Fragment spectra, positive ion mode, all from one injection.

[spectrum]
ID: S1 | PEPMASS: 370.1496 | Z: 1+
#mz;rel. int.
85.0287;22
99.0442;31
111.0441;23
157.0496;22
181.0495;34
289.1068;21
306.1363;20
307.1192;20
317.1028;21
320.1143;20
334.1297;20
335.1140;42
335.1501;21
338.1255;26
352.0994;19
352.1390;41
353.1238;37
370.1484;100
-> Composition C17H24NO8+; not identified further. RT = 210 s.
Annotated peaks: 370.1484: precursor; 353.1238: C17H21O8+; 352.1390: C17H22NO7+; 335.1140: C17H19O7+; 334.1297: C17H20NO6+; 320.1143: C16H18NO6+; 317.1028: C17H17O6+; 307.1192: C16H19O6+; 289.1068: C16H17O5+; 181.0495: C9H9O4+; 157.0496: C7H9O4+; 111.0441: C6H7O2+; 99.0442: C5H7O2+; 85.0287: C4H5O2+

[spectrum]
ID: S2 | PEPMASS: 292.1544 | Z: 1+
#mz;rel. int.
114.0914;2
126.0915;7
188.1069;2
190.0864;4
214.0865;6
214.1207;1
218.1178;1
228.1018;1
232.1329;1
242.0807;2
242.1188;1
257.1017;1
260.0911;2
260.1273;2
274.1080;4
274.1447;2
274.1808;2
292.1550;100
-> Composition C16H22NO4+; not identified further. RT = 211 s.
Annotated peaks: 292.1550: precursor; 274.1447: C16H20NO3+; 242.1188: C15H16NO2+; 232.1329: C14H18NO2+; 228.1018: C14H14NO2+; 218.1178: C13H16NO2+; 214.0865: C13H12NO2+; 190.0864: C11H12NO2+; 188.1069: C12H14NO+; 126.0915: C7H12NO+; 114.0914: C6H12NO+

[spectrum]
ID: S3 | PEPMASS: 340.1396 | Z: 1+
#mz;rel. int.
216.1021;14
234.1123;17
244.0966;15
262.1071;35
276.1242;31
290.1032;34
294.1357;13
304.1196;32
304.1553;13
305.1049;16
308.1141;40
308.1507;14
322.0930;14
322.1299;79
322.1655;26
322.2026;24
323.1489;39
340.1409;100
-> Composition C16H22NO7+; not identified further. RT = 215 s.
Annotated peaks: 340.1409: precursor; 322.1299: C16H20NO6+; 308.1141: C15H18NO6+; 304.1196: C16H18NO5+; 290.1032: C15H16NO5+; 276.1242: C15H18NO4+; 262.1071: C14H16NO4+; 244.0966: C14H14NO3+; 234.1123: C13H16NO3+; 216.1021: C13H14NO2+

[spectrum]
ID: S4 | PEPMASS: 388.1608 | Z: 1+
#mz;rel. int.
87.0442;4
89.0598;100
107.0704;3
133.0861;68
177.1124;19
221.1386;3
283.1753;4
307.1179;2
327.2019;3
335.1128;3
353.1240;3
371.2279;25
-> C17H26NO9+; most likely C17H22O9 as [M+NH4]+. No structure assigned. RT = 216 s.
Annotated peaks: 177.1124: C8H17O4+; 133.0861: C6H13O3+; 89.0598: C4H9O2+

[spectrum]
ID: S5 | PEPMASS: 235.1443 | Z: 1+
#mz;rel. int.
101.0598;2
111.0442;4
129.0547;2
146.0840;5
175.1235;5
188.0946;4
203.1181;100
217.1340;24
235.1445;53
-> C13H19N2O2+; most likely C13H18N2O2 as [M+H]+. No structure assigned. RT = 219 s.
Annotated peaks: 235.1445: precursor; 217.1340: C13H17N2O+; 203.1181: C12H15N2O+; 175.1235: C11H15N2+

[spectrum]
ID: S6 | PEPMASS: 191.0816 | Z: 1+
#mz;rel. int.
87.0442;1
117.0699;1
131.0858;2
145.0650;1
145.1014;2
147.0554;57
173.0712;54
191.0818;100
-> C10H11N2O2+; most likely C10H10N2O2 as [M+H]+. No structure assigned. RT = 220 s.
Chance of each structure for C10H10N2O2 [M+H]+: 3-(2-Hydroxyethyl)quinazolin-4(3H)-one, O=c1c2ccccc2ncn1CCO (0.10); 2-[(1S)-1-hydroxyethyl]-1H-quinazolin-4-one, CC(O)c1nc(O)c2ccccc2n1 (0.05); not listed (0.85)
Annotated peaks: 191.0818: precursor; 173.0712: C10H9N2O+; 147.0554: C8H7N2O+

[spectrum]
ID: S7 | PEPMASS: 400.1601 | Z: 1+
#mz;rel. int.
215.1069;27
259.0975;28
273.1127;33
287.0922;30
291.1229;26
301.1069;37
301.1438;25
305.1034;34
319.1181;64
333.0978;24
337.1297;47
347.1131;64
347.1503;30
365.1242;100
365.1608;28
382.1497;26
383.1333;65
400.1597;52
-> Composition C18H26NO9+; not identified further. RT = 221 s.
Annotated peaks: 400.1597: precursor; 383.1333: C18H23O9+; 382.1497: C18H24NO8+; 365.1242: C18H21O8+; 347.1131: C18H19O7+; 337.1297: C17H21O7+; 333.0978: C17H17O7+; 319.1181: C17H19O6+; 305.1034: C16H17O6+; 301.1069: C17H17O5+; 291.1229: C16H19O5+; 287.0922: C16H15O5+; 273.1127: C16H17O4+; 259.0975: C15H15O4+; 215.1069: C14H15O2+

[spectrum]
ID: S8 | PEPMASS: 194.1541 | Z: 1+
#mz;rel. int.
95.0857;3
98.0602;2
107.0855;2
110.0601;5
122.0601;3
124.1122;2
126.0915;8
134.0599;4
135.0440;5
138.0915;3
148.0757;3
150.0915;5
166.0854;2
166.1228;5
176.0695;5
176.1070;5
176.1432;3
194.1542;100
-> Composition C12H20NO+; not identified further. RT = 223 s.
Annotated peaks: 194.1542: precursor; 176.1432: C12H18N+; 166.1228: C10H16NO+; 150.0915: C9H12NO+; 138.0915: C8H12NO+; 126.0915: C7H12NO+; 124.1122: C8H14N+; 122.0601: C7H8NO+; 110.0601: C6H8NO+; 107.0855: C8H11+; 98.0602: C5H8NO+; 95.0857: C7H11+

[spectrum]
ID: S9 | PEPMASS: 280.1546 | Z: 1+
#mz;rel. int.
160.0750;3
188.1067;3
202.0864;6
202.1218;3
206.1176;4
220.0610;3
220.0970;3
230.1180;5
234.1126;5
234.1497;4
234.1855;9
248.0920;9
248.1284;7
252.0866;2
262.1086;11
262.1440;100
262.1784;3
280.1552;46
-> Composition C15H22NO4+; not identified further. RT = 224 s.
Annotated peaks: 280.1552: precursor; 262.1440: C15H20NO3+; 248.1284: C14H18NO3+; 234.1126: C13H16NO3+; 230.1180: C14H16NO2+; 202.0864: C12H12NO2+

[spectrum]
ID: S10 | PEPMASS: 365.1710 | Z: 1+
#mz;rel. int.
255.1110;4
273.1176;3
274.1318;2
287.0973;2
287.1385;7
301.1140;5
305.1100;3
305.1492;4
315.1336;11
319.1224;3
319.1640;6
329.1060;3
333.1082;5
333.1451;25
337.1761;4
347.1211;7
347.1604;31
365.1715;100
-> Composition C18H25N2O6+; not identified further. RT = 226 s.
Annotated peaks: 365.1715: precursor; 347.1604: C18H23N2O5+; 337.1761: C17H25N2O5+; 333.1451: C17H21N2O5+; 315.1336: C17H19N2O4+; 305.1492: C16H21N2O4+; 287.1385: C16H19N2O3+; 255.1110: C12H17NO5+•

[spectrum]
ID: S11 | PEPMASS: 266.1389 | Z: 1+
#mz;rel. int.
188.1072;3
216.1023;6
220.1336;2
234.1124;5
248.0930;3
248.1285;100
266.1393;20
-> Composition C14H20NO4+; not identified further. RT = 227 s.
Annotated peaks: 266.1393: precursor; 248.1285: C14H18NO3+; 234.1124: C13H16NO3+; 216.1023: C13H14NO2+

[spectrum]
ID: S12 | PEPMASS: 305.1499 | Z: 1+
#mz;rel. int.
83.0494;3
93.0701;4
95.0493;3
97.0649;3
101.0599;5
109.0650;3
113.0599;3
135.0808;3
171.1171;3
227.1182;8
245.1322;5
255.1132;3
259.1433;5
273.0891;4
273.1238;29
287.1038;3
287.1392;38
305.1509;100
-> Composition C16H21N2O4+; not identified further. RT = 227 s.
Annotated peaks: 305.1509: precursor; 287.1392: C16H19N2O3+; 273.1238: C15H17N2O3+; 255.1132: C15H15N2O2+; 227.1182: C14H15N2O+; 171.1171: C13H15+; 135.0808: C9H11O+; 113.0599: C6H9O2+; 109.0650: C7H9O+; 101.0599: C5H9O2+; 97.0649: C6H9O+; 95.0493: C6H7O+; 93.0701: C7H9+; 83.0494: C5H7O+

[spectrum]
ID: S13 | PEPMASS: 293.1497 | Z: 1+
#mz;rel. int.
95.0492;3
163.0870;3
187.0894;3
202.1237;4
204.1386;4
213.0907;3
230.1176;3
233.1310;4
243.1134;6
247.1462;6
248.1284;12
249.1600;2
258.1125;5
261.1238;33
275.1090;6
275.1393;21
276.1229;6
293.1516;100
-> Composition C15H21N2O4+; not identified further. RT = 227 s.
Annotated peaks: 293.1516: precursor; 276.1229: C15H18NO4+; 275.1393: C15H19N2O3+; 261.1238: C14H17N2O3+; 258.1125: C15H16NO3+; 249.1600: C14H21N2O2+; 248.1284: C14H18NO3+; 243.1134: C14H15N2O2+; 230.1176: C14H16NO2+; 213.0907: C14H13O2+; 204.1386: C13H18NO+; 202.1237: C13H16NO+; 163.0870: C9H11N2O+; 95.0492: C6H7O+

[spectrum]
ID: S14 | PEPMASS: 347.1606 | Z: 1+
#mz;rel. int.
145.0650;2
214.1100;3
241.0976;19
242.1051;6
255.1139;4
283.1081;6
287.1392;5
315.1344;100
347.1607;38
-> Composition C18H23N2O5+; not identified further. RT = 229 s.
Annotated peaks: 347.1607: precursor; 315.1344: C17H19N2O4+; 287.1392: C16H19N2O3+; 283.1081: C16H15N2O3+; 255.1139: C15H15N2O2+; 241.0976: C14H13N2O2+

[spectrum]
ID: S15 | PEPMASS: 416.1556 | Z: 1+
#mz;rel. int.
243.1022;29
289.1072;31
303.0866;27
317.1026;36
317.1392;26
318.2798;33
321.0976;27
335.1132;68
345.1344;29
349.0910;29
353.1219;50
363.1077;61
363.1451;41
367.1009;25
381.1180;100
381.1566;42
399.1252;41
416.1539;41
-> C18H26NO10+; most likely C18H22O10 as [M+NH4]+. No structure assigned. RT = 230 s.
Annotated peaks: 416.1539: precursor; 381.1180: C18H21O9+; 363.1077: C18H19O8+; 335.1132: C17H19O7+; 321.0976: C16H17O7+; 317.1026: C17H17O6+; 303.0866: C16H15O6+; 289.1072: C16H17O5+; 243.1022: C15H15O3+

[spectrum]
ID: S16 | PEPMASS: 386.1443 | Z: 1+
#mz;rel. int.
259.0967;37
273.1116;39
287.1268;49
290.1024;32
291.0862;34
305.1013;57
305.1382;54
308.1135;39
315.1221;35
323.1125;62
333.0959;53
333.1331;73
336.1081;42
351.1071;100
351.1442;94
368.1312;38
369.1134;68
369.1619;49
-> Composition C17H24NO9+; not identified further. RT = 231 s.
Annotated peaks: 351.1071: C17H19O8+; 336.1081: C16H18NO7+; 323.1125: C16H19O7+; 308.1135: C15H18NO6+; 291.0862: C15H15O6+; 290.1024: C15H16NO5+; 273.1116: C16H17O4+; 259.0967: C15H15O4+

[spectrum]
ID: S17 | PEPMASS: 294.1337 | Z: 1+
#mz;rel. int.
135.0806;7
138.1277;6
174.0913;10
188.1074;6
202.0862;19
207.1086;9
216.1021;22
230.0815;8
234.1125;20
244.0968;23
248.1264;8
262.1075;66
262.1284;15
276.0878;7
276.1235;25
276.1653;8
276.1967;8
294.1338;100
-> C15H20NO5+; most likely C15H19NO5 as [M+H]+. No structure assigned. RT = 231 s.
Annotated peaks: 294.1338: precursor; 276.1235: C15H18NO4+; 262.1075: C14H16NO4+; 244.0968: C14H14NO3+; 234.1125: C13H16NO3+; 230.0815: C13H12NO3+; 216.1021: C13H14NO2+; 202.0862: C12H12NO2+; 188.1074: C12H14NO+; 174.0913: C11H12NO+; 138.1277: C9H16N+; 135.0806: C9H11O+

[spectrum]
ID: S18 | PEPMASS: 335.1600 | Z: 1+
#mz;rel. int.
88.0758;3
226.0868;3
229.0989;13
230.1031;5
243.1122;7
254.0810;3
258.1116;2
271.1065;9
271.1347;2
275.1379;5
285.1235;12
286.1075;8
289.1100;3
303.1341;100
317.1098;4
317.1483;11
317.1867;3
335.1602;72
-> Composition C17H23N2O5+; not identified further. RT = 233 s.
Annotated peaks: 335.1602: precursor; 303.1341: C16H19N2O4+; 286.1075: C16H16NO4+; 285.1235: C16H17N2O3+; 243.1122: C14H15N2O2+

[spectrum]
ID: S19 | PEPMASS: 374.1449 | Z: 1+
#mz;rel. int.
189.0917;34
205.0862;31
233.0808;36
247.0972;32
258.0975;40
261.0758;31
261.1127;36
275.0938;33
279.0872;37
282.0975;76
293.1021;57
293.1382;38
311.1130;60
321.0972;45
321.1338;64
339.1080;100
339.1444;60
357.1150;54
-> Composition C16H24NO9+; not identified further. RT = 237 s.
Annotated peaks: 339.1080: C16H19O8+; 321.0972: C16H17O7+; 311.1130: C15H19O7+; 293.1021: C15H17O6+; 282.0975: C13H16NO6+; 279.0872: C14H15O6+; 261.1127: C15H17O4+; 261.0758: C14H13O5+; 258.0975: C11H16NO6+; 247.0972: C14H15O4+; 233.0808: C13H13O4+; 205.0862: C12H13O3+; 189.0917: C12H13O2+

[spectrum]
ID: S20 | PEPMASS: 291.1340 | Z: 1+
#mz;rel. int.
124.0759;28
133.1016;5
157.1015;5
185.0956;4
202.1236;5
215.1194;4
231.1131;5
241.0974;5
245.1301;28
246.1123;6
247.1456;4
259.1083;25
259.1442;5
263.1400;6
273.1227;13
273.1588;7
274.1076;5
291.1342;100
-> Composition C15H19N2O4+; not identified further. RT = 238 s.
Annotated peaks: 291.1342: precursor; 274.1076: C15H16NO4+; 263.1400: C14H19N2O3+; 259.1083: C14H15N2O3+; 246.1123: C14H16NO3+; 241.0974: C14H13N2O2+; 231.1131: C13H15N2O2+; 202.1236: C13H16NO+; 185.0956: C13H13O+; 157.1015: C12H13+; 133.1016: C10H13+; 124.0759: C7H10NO+

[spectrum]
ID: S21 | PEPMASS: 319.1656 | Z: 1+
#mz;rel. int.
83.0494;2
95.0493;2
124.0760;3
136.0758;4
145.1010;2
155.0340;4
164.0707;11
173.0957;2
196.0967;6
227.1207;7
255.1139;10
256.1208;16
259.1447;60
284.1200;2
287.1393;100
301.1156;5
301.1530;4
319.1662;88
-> C17H23N2O4+; most likely C17H22N2O4 as [M+H]+. No structure assigned. RT = 239 s.
Annotated peaks: 319.1662: precursor; 287.1393: C16H19N2O3+; 259.1447: C15H19N2O2+; 256.1208: C15H16N2O2+•; 255.1139: C15H15N2O2+; 196.0967: C10H14NO3+; 164.0707: C9H10NO2+; 136.0758: C8H10NO+

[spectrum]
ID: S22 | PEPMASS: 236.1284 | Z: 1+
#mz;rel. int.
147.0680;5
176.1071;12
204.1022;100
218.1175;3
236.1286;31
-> C13H18NO3+; most likely C13H17NO3 as [M+H]+. No structure assigned. RT = 240 s.
Annotated peaks: 236.1286: precursor; 204.1022: C12H14NO2+; 176.1071: C11H14NO+

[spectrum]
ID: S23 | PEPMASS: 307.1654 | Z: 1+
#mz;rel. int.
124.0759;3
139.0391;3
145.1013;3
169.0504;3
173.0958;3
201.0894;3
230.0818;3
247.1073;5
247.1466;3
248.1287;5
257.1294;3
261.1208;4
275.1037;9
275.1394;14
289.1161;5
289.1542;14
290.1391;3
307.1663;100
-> Composition C16H23N2O4+; not identified further. RT = 242 s.
Annotated peaks: 307.1663: precursor; 290.1391: C16H20NO4+; 289.1542: C16H21N2O3+; 275.1394: C15H19N2O3+; 257.1294: C15H17N2O2+; 248.1287: C14H18NO3+; 247.1073: C13H15N2O3+; 230.0818: C13H12NO3+; 173.0958: C12H13O+; 169.0504: C8H9O4+; 145.1013: C11H13+; 139.0391: C7H7O3+; 124.0759: C7H10NO+

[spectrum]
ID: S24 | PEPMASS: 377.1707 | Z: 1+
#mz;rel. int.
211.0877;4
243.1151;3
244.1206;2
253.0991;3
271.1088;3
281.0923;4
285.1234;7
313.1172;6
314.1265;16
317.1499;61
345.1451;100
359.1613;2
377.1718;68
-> C19H25N2O6+; most likely C19H24N2O6 as [M+H]+. No structure assigned. RT = 245 s.
Annotated peaks: 377.1718: precursor; 345.1451: C18H21N2O5+; 317.1499: C17H21N2O4+; 314.1265: C17H18N2O4+•; 285.1234: C16H17N2O3+; 281.0923: C16H13N2O3+

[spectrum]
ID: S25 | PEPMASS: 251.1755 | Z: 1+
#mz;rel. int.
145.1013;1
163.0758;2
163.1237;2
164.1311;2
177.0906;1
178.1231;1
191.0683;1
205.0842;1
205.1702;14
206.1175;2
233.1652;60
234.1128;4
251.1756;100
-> C14H23N2O2+; most likely C14H22N2O2 as [M+H]+. No structure assigned. RT = 245 s.
Annotated peaks: 251.1756: precursor; 233.1652: C14H21N2O+; 205.1702: C13H21N2+

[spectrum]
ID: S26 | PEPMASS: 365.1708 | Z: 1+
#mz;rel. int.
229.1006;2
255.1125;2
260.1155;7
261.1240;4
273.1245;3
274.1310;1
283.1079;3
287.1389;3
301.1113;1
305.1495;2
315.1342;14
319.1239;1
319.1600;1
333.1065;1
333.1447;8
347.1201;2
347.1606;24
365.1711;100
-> C18H25N2O6+; most likely C18H24N2O6 as [M+H]+. No structure assigned. RT = 246 s.
Annotated peaks: 365.1711: precursor; 347.1606: C18H23N2O5+; 333.1447: C17H21N2O5+; 315.1342: C17H19N2O4+; 305.1495: C16H21N2O4+; 287.1389: C16H19N2O3+; 283.1079: C16H15N2O3+; 273.1245: C15H17N2O3+; 261.1240: C14H17N2O3+; 260.1155: C14H16N2O3+•; 255.1125: C15H15N2O2+

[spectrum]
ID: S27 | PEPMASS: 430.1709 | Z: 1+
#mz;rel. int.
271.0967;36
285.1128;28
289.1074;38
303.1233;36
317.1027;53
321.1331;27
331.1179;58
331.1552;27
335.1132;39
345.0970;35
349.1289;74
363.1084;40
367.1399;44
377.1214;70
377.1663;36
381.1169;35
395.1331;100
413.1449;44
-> C19H28NO10+; most likely C19H24O10 as [M+NH4]+. No structure assigned. RT = 247 s.
Annotated peaks: 413.1449: C19H25O10+; 395.1331: C19H23O9+; 367.1399: C18H23O8+; 363.1084: C18H19O8+; 349.1289: C18H21O7+; 345.0970: C18H17O7+; 335.1132: C17H19O7+; 331.1179: C18H19O6+; 321.1331: C17H21O6+; 317.1027: C17H17O6+; 303.1233: C17H19O5+; 289.1074: C16H17O5+; 285.1128: C17H17O4+; 271.0967: C16H15O4+

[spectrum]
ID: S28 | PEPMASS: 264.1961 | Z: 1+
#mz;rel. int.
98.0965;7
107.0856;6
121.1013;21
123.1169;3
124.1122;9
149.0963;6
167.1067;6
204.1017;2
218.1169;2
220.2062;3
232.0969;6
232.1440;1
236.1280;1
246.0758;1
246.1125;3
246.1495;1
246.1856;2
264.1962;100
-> Composition C16H26NO2+; not identified further. RT = 247 s.
Annotated peaks: 264.1962: precursor; 246.1856: C16H24NO+; 220.2062: C15H26N+; 167.1067: C10H15O2+; 149.0963: C10H13O+; 124.1122: C8H14N+; 123.1169: C9H15+; 121.1013: C9H13+; 107.0856: C8H11+; 98.0965: C6H12N+

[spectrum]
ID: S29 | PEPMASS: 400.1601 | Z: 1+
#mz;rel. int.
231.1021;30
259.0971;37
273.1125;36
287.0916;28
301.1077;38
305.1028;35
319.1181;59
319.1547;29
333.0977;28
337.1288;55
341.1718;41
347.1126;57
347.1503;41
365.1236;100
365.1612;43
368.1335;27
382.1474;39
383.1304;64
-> Composition C18H26NO9+; not identified further. RT = 249 s.
Annotated peaks: 368.1335: C17H22NO8+; 365.1236: C18H21O8+; 347.1126: C18H19O7+; 337.1288: C17H21O7+; 333.0977: C17H17O7+; 319.1181: C17H19O6+; 305.1028: C16H17O6+; 301.1077: C17H17O5+; 287.0916: C16H15O5+; 273.1125: C16H17O4+; 259.0971: C15H15O4+; 231.1021: C14H15O3+

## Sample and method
Source given for the study: environmental samples
Mass spectrometer: Q Exactive
Study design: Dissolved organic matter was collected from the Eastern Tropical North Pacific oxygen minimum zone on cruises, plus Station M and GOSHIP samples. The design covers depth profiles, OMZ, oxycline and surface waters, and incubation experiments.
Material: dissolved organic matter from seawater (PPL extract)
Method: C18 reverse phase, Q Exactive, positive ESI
Extract: solid phase extraction (PPL), methanol
Dataset: Lab ETNP 2017 and 2018
Keywords: DOM, marine metabolomes
MassIVE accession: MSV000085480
